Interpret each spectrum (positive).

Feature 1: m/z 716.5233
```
{575.5040, 999} C37H67O4+
{135.1171, 230} C10H15+
{121.1015, 270} C9H13+
{109.1016, 236} C8H13+
{107.0860, 117} C8H11+
{97.1017, 330} C7H13+
{95.0861, 543} C7H11+
{93.0705, 154} C7H9+
{83.0862, 459} C6H11+
{81.0705, 554} C6H9+
{69.0706, 566} C5H9+
{67.0550, 391} C5H7+
{57.0707, 127} C4H9+
{55.0550, 278} C4H7+
```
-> Lipid: PE 34:2 (C39H74NO8P, [M+H]+). Only the total of carbons and double bonds is known. It comes off at 13.8 min.

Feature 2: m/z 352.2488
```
{230.9544, 69}
{167.8616, 65}
{144.9354, 60}
{105.0726, 58}
{74.0971, 999} C4H12N+
{57.0706, 136} C4H9+
{52.0832, 66}
```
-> Ion formula C20H34NO4+; adduct and structure open. It comes off at 11.9 min.

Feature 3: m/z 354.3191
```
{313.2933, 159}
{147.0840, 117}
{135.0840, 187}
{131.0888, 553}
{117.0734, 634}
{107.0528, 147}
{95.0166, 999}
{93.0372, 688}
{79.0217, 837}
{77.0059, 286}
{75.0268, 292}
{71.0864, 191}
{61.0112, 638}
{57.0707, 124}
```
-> Unassigned. It comes off at 13.6 min.

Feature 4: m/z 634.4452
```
{493.4257, 999} C31H57O4+
{183.1749, 170} C12H23O+
{135.1168, 154} C10H15+
{109.1016, 325} C8H13+
{97.1019, 187} C7H13+
{95.0862, 568} C7H11+
{85.1019, 200} C6H13+
{83.0861, 316} C6H11+
{81.0706, 363} C6H9+
{71.0863, 320} C5H11+
{69.0705, 301} C5H9+
{67.0550, 282} C5H7+
{57.0707, 483} C4H9+
{55.0550, 148} C4H7+
```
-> Fragments are those of a phosphatidylethanolamine. Mass fits PE 28:1, C33H64NO8P, as [M+H]+. It comes off at 13.7 min.

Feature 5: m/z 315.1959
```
{315.1963, 255} C20H27O3+ precursor
{269.1900, 52} C19H25O+ loss of CH2O2
{227.1420, 62}
{224.0726, 47}
{213.1266, 76}
{199.1125, 111} C14H15O+
{187.1120, 999} C13H15O+
{171.0795, 43}
{147.0807, 58} C10H11O+
{51.9914, 30}
```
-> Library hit: 1,4a-dimethyl-9-oxo-7-propan-2-yl-3,4,10,10a-tetrahydro-2H-phenanthrene-1-carboxylic acid; C20H26O3; [M+H]+; CC(C)c1ccc2c(c1)C(=O)CC1C(C)(C(=O)O)CCCC21C. Class: Prenol lipids. It comes off at 11.4 min.

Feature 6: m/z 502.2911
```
{459.2489, 999} C21H41NaO7P+ loss of C2H5N
{441.2400, 222} C21H39NaO6P+ loss of C2H7NO
{339.2894, 311}
{274.9210, 43}
{218.0022, 292}
{195.0025, 162}
{176.9921, 61} C3H7NaO5P+
{145.9975, 77} C2H6NNaO3P+
{120.9665, 281}
{95.0858, 77} C7H11+
{83.0861, 52} C6H11+
{69.0706, 44} C5H9+
{67.0545, 65} C5H7+
{51.0266, 51}
```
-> C23H46NNaO7P+; most likely C23H46NO7P as [M+Na]+. No structure assigned. Likely class: Glycerophospholipids. It comes off at 11.4 min.

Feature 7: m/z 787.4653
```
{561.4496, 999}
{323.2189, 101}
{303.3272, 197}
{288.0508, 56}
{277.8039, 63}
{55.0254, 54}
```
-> No confident match or formula. It comes off at 11.7 min.

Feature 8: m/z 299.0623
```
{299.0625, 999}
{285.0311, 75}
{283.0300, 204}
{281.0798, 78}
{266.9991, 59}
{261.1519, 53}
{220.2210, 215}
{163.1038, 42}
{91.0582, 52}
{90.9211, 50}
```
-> Unknown. It comes off at 5.7 min.

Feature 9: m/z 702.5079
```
{561.4880, 999}
{135.1167, 251} C10H15+
{121.1016, 270} C9H13+
{109.1017, 187} C8H13+
{107.0859, 131} C8H11+
{97.1018, 328} C7H13+
{95.0861, 468} C7H11+
{93.0704, 199} C7H9+
{83.0863, 368} C6H11+
{81.0706, 393} C6H9+
{69.0706, 542} C5H9+
{67.0551, 393} C5H7+
{57.0707, 138} C4H9+
{55.0550, 263} C4H7+
```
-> PE 33:2, C38H72NO8P, [M+H]+; phosphatidylethanolamine by its class-specific fragments. Sum composition; the individual chains are not resolved. It comes off at 12.7 min.

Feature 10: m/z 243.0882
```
{243.0880, 999} C12H11N4O2+ precursor
{219.7746, 8}
{218.0936, 12}
{216.0771, 249} C11H10N3O2+ loss of HCN
{216.0533, 12}
{200.0815, 44}
{198.0663, 40} C11H8N3O+ loss of CH3NO
{190.0992, 10}
{172.0872, 244} C10H10N3+ loss of C2HNO2
{78.9502, 8}
```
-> C12H10N4O2, seen as [M+H]+. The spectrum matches lumichrome, Cc1cc2nc3nc(O)nc(O)c3nc2cc1C (MSI level 2). Stereochemistry is not determined. Compound class: Organoheterocyclic compounds / Pteridines and derivatives. It comes off at 6.3 min.

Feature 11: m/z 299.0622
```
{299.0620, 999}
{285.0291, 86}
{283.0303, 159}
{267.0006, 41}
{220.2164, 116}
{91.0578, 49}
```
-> No confident match or formula. It comes off at 5.1 min.

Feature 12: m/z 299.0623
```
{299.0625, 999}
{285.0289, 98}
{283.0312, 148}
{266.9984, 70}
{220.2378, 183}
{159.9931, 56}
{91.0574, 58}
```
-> Unassigned. It comes off at 6.8 min.

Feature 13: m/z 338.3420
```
{338.3424, 391} C22H44NO+ precursor
{135.1173, 298} C10H15+
{121.1016, 346} C9H13+
{111.1174, 390} C8H15+
{109.1017, 370} C8H13+
{100.0761, 305} C5H10NO+
{97.1016, 717} C7H13+
{95.0860, 428} C7H11+
{83.0861, 964} C6H11+
{81.0704, 448} C6H9+
{71.0862, 521} C5H11+
{69.0706, 999} C5H9+
{57.0706, 808} C4H9+
{55.0551, 367} C4H7+
```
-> FA 22:1 amide, C22H43NO, [M+H]+ (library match). (fatty acid amide). It comes off at 14.0 min.

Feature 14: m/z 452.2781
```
{311.2585, 999} C19H35O3+
{280.2639, 116} C18H34NO+
{155.0105, 72} C3H8O5P+
{135.1172, 76} C10H15+
{121.1017, 75} C9H13+
{97.1018, 79} C7H13+
{95.0862, 93} C7H11+
{83.0862, 131} C6H11+
{81.0706, 104} C6H9+
{69.0707, 169} C5H9+
{67.0550, 83} C5H7+
{62.0608, 212} C2H8NO+
{57.0707, 46} C4H9+
{55.0550, 80} C4H7+
```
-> [M+H]+ of LPE 16:1, C21H42NO7P (rule-based lipid annotation). The chain is known only by its carbons and double bonds. It comes off at 10.9 min.

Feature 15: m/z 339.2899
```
{339.2888, 579} C21H39O3+ precursor
{135.1168, 197} C10H15+
{121.1013, 197} C9H13+
{109.1014, 257} C8H13+
{97.1016, 489} C7H13+
{95.0861, 611} C7H11+
{83.0862, 794} C6H11+
{81.0705, 458} C6H9+
{71.0862, 195} C5H11+
{69.0706, 999} C5H9+
{67.0548, 348} C5H7+
{57.0707, 403} C4H9+
{57.0343, 509} C3H5O+
{55.0550, 615} C4H7+
```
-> Ion formula C21H39O3+; adduct and structure open. Likely class: Glycerolipids. It comes off at 11.3 min.

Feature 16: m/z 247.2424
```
{247.2428, 833} C18H31+ precursor
{163.1485, 298} C12H19+ loss of C6H12
{149.1328, 504} C11H17+ loss of C7H14
{135.1171, 999} C10H15+
{124.0875, 533}
{121.1016, 902} C9H13+
{109.1019, 319} C8H13+
{107.0860, 605} C8H11+
{95.0861, 675} C7H11+
{93.0706, 637} C7H9+
{81.0707, 613} C6H9+
{79.0550, 313} C6H7+
{69.0708, 264} C5H9+
{67.0550, 290} C5H7+
```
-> Ion formula C18H31+; adduct and structure open. It comes off at 12.6 min.

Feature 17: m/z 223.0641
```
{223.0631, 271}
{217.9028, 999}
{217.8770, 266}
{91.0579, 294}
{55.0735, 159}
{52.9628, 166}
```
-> Unassigned. It comes off at 12.0 min.

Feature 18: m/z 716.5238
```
{575.5038, 999} C37H67O4+
{135.1173, 296} C10H15+
{121.1016, 333} C9H13+
{109.1016, 263} C8H13+
{107.0859, 157} C8H11+
{97.1018, 321} C7H13+
{95.0861, 591} C7H11+
{93.0704, 189} C7H9+
{83.0862, 502} C6H11+
{81.0706, 585} C6H9+
{69.0706, 652} C5H9+
{67.0550, 444} C5H7+
{57.0707, 181} C4H9+
{55.0551, 339} C4H7+
```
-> Lipid: PE 34:2 (C39H74NO8P, [M+H]+). It comes off at 15.3 min.

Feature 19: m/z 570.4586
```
{458.4011, 72}
{265.8562, 54}
{224.8009, 106}
{224.7791, 73}
{177.1125, 102} C8H17O4+
{133.0863, 544} C6H13O3+
{89.0604, 999} C4H9O2+
{87.0442, 56} C4H7O2+
```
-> C29H64NO9+; most likely C29H60O9 as [M+NH4]+. No structure assigned. Likely class: Organooxygen compounds. It comes off at 12.2 min.
Ranked candidates for C29H60O9 [M+NH4]+: 0.26 CCCCCCCCCCCC(C)OCCOCCOCCOCCOCCOCCOCCOCCO | 0.14 CCCCCCCCCCCCCOCCOCCOCCOCCOCCOCCOCCOCCO | 0.04 CCCCCCCCCCC(CC)OCCOCCOCCOCCOCCOCCOCCOCCO (in silico) | 0.03 CCCCCCC(CCCCCC)OCCOCCOCCOCCOCCOCCOCCOCCO (in silico) | 0.53 none of these

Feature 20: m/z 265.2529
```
{265.2527, 543} C18H33O+ precursor
{247.2431, 285} C18H31+ loss of H2O
{135.1172, 400} C10H15+
{121.1016, 335} C9H13+
{111.1173, 288} C8H15+
{109.1018, 376} C8H13+
{97.1018, 668} C7H13+
{95.0862, 695} C7H11+
{83.0862, 895} C6H11+
{81.0706, 621} C6H9+
{69.0706, 999} C5H9+
{67.0550, 355} C5H7+
{57.0706, 317} C4H9+
{55.0551, 462} C4H7+
```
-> C18H33O+; most likely C18H34O2 as [M+H-H2O]+. No structure assigned. Likely class: Fatty Acyls. It comes off at 12.6 min.

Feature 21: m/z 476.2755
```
{442.0315, 70}
{433.2330, 999} C19H39NaO7P+ loss of C2H5N
{415.2204, 120}
{313.2740, 350} C19H37O3+
{227.0982, 54}
{195.0027, 95} C3H9NaO6P+
{165.1672, 54}
{120.9665, 193}
{85.1021, 53} C6H13+
{71.0860, 47}
{57.0706, 56}
```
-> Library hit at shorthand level: LPE 16:0 | C21H44NO7P | [M+Na]+. Belongs to lysophosphatidylethanolamine. It comes off at 11.3 min.

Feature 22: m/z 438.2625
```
{303.3268, 75}
{297.2431, 999} C18H33O3+
{266.2480, 116} C17H32NO+
{121.1016, 105} C9H13+
{95.0861, 49} C7H11+
{93.0707, 47} C7H9+
{83.0860, 123} C6H11+
{81.0704, 105} C6H9+
{69.0706, 148} C5H9+
{67.0550, 88} C5H7+
{62.0609, 288} C2H8NO+
{57.0704, 49} C4H9+
{57.0342, 66} C3H5O+
{55.0551, 57} C4H7+
```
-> Fragments are those of a lysophosphatidylethanolamine. Mass fits LPE 15:1, C20H40NO7P, as [M+H]+. It comes off at 10.6 min.

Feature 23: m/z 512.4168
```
{497.6848, 75}
{327.2002, 73}
{224.7739, 76}
{177.1124, 136} C8H17O4+
{133.0863, 417} C6H13O3+
{97.9208, 58}
{89.0604, 999} C4H9O2+
{64.9943, 55}
```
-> C26H58NO8+; most likely C26H54O8 as [M+NH4]+. No structure assigned. Likely class: Organooxygen compounds. It comes off at 12.0 min.
Ranked candidates for C26H54O8 [M+NH4]+: 0.30 Dodecylheptaglycol, CCCCCCCCCCCCOCCOCCOCCOCCOCCOCCOCCO | 0.05 CCCCCCCCCCC(C)OCCOCCOCCOCCOCCOCCOCCO (in silico) | 0.65 none of these

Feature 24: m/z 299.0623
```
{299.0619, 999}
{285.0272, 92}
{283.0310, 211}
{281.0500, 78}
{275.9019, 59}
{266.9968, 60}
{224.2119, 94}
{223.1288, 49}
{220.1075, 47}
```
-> Unknown. It comes off at 6.7 min.

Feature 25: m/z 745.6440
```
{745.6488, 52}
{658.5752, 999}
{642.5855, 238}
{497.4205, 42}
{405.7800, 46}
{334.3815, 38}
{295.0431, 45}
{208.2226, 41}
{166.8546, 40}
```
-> No confident match or formula. It comes off at 13.7 min.

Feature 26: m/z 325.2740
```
{325.2740, 718} C20H37O3+ precursor
{135.1172, 221} C10H15+
{121.1017, 237} C9H13+
{109.1016, 197} C8H13+
{97.1017, 330} C7H13+
{95.0861, 420} C7H11+
{83.0861, 601} C6H11+
{81.0706, 517} C6H9+
{71.0863, 153} C5H11+
{69.0706, 999} C5H9+
{67.0549, 382} C5H7+
{57.0706, 292} C4H9+
{57.0343, 395} C3H5O+
{55.0550, 475} C4H7+
```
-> Ion formula C20H37O3+; adduct and structure open. Likely class: Glycerolipids. May be an in-source fragment. It comes off at 11.2 min.

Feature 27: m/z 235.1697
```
{235.1696, 999} C15H23O2+ precursor
{224.7839, 53}
{222.7719, 27}
{179.1069, 352} C11H15O2+ loss of C4H8
{174.1592, 25}
{57.0706, 330} C4H9+
```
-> C15H23O2+; most likely C15H22O2 as [M+H]+. No structure assigned. It comes off at 11.6 min.
Ranked candidates for C15H22O2 [M+H]+: 0.38 3,5-Ditert-butyl-4-hydroxybenzaldehyde, CC(C)(C)c1cc(C=O)cc(C(C)(C)C)c1O | 0.07 3,5-Di-tert-butylsalicylaldehyde, CC(C)(C)c1cc(C=O)c(O)c(C(C)(C)C)c1 | 0.55 none of these

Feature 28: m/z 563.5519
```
{282.2796, 999} C18H36NO+
{265.2530, 425} C18H33O+
{247.2425, 471} C18H31+
{135.1172, 462} C10H15+
{111.1172, 382} C8H15+
{109.1014, 287} C8H13+
{97.1017, 692} C7H13+
{95.0862, 411} C7H11+
{83.0862, 772} C6H11+
{81.0707, 463} C6H9+
{71.0863, 450} C5H11+
{69.0706, 811} C5H9+
{57.0706, 424} C4H9+
{55.0550, 277} C4H7+
```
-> Ion formula C36H71N2O2+; adduct and structure open. Likely class: Fatty Acyls. It comes off at 12.6 min.

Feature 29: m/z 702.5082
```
{561.4889, 999} C36H65O4+
{135.1172, 249} C10H15+
{121.1017, 307} C9H13+
{109.1017, 203} C8H13+
{107.0860, 149} C8H11+
{97.1017, 318} C7H13+
{95.0862, 596} C7H11+
{93.0704, 218} C7H9+
{83.0862, 439} C6H11+
{81.0705, 575} C6H9+
{79.0549, 133} C6H7+
{69.0706, 585} C5H9+
{67.0550, 450} C5H7+
{55.0550, 252} C4H7+
```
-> Level 3: PE 33:2 | C38H72NO8P | [M+H]+. It comes off at 13.2 min.

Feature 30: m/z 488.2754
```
{488.2755, 59} C22H44NNaO7P+ precursor
{445.2328, 999} C20H39NaO7P+ loss of C2H5N
{427.2216, 190}
{365.2635, 48}
{325.2744, 450} C20H37O3+
{195.0033, 191} C3H9NaO6P+
{176.9925, 58} C3H7NaO5P+
{164.0084, 49} C2H8NNaO4P+
{120.9665, 250}
{97.1017, 43} C7H13+
{95.0862, 43} C7H11+
{83.0862, 45} C6H11+
{81.0705, 52} C6H9+
{69.0706, 51} C5H9+
```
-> C22H44NNaO7P+; most likely C22H44NO7P as [M+Na]+. No structure assigned. Likely class: Glycerophospholipids. It comes off at 11.2 min.

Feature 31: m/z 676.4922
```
{535.4728, 999} C34H63O4+
{135.1171, 150} C10H15+
{121.1015, 161} C9H13+
{109.1017, 238} C8H13+
{97.1017, 179} C7H13+
{95.0861, 485} C7H11+
{85.1018, 241} C6H13+
{83.0862, 332} C6H11+
{81.0705, 452} C6H9+
{71.0863, 400} C5H11+
{69.0706, 416} C5H9+
{67.0550, 285} C5H7+
{57.0707, 488} C4H9+
{55.0550, 158} C4H7+
```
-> PE 31:1, C36H70NO8P, [M+H]+; phosphatidylethanolamine by its class-specific fragments. It comes off at 12.6 min.

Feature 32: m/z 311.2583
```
{311.2577, 473} C19H35O3+ precursor
{217.8616, 293}
{135.1172, 197} C10H15+
{121.1017, 345} C9H13+
{97.1017, 369} C7H13+
{95.0860, 525} C7H11+
{93.0704, 257} C7H9+
{83.0861, 649} C6H11+
{81.0705, 513} C6H9+
{69.0706, 999} C5H9+
{67.0549, 393} C5H7+
{57.0706, 354} C4H9+
{57.0343, 576} C3H5O+
{55.0550, 575} C4H7+
```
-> Ion formula C19H35O3+; adduct and structure open. Likely class: Glycerolipids. It comes off at 10.8 min.

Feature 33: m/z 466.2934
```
{325.2739, 999} C20H37O3+
{294.2794, 126} C19H36NO+
{155.0106, 59} C3H8O5P+
{135.1170, 54} C10H15+
{121.1015, 54} C9H13+
{97.1018, 76} C7H13+
{95.0861, 114} C7H11+
{83.0862, 126} C6H11+
{81.0705, 103} C6H9+
{69.0706, 164} C5H9+
{67.0550, 65} C5H7+
{62.0608, 277} C2H8NO+
{57.0707, 50} C4H9+
{55.0550, 72} C4H7+
```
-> Lipid: LPE 17:1 (C22H44NO7P, [M+H]+). Double-bond position and branching are not determined. It comes off at 11.2 min.

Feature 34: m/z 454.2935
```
{313.2739, 999} C19H37O3+
{282.2792, 145} C18H36NO+
{218.1875, 77}
{155.0106, 72} C3H8O5P+
{109.1016, 45} C8H13+
{98.9846, 29}
{95.0861, 73} C7H11+
{85.1019, 108} C6H13+
{83.0861, 42} C6H11+
{81.0706, 66} C6H9+
{71.0863, 160} C5H11+
{69.0704, 37}
{62.0608, 263} C2H8NO+
{57.0706, 217} C4H9+
```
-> [M+H]+ of LPE 16:0, C21H44NO7P (rule-based lipid annotation). The spectrum gives chain length, not branching or attachment site. It comes off at 11.3 min.

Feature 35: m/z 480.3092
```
{339.2896, 999} C21H39O3+
{218.0082, 78}
{135.1171, 75} C10H15+
{121.1018, 91} C9H13+
{109.1016, 106} C8H13+
{97.1018, 163} C7H13+
{95.0861, 196} C7H11+
{83.0862, 232} C6H11+
{81.0705, 171} C6H9+
{69.0706, 279} C5H9+
{67.0550, 108} C5H7+
{57.0706, 127} C4H9+
{57.0343, 131} C3H5O+
{55.0550, 148} C4H7+
```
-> [M+H]+ of LPE 18:1, C23H46NO7P (rule-based lipid annotation). It comes off at 11.3 min.

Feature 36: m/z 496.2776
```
{351.2041, 226} C17H27N4O4+
{266.1136, 211} C12H16N3O4+
{224.7772, 39}
{224.7543, 66}
{222.0277, 36}
{183.1496, 258} C10H19N2O+
{75.0979, 41}
{70.0659, 999} C4H8N+
```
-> C23H38N5O7+; most likely C23H37N5O7 as [M+H]+. No structure assigned. Likely class: Polypeptides. It comes off at 5.3 min.
Ranked candidates for C23H37N5O7 [M+H]+: 0.08 CCC(C)C(NC(=O)C1CCCN1C(=O)CNC(=O)C1CCC(=O)N1)C(=O)NC(C(=O)O)C(C)C (in silico) | 0.06 CC(C)CC(NC(=O)C1CCCN1C(=O)CNC(=O)C1CCC(=O)N1)C(=O)NC(C(=O)O)C(C)C (in silico) | 0.86 none of these

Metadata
Organism: Escherichia coli
Instrument: Q Exactive HF
Preparation in this study: Cell pellets from exponentially growing cultures extracted with 20% or 80% MeOH; CutA protein flow-injected with extract; Q Exactive HF.
Study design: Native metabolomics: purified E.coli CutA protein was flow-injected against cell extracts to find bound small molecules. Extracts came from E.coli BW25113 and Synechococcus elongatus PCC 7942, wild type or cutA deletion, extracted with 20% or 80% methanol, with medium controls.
Treatment: CutA protein flow injection
Extract: 80% methanol
Genotype: cutA knockout
Study: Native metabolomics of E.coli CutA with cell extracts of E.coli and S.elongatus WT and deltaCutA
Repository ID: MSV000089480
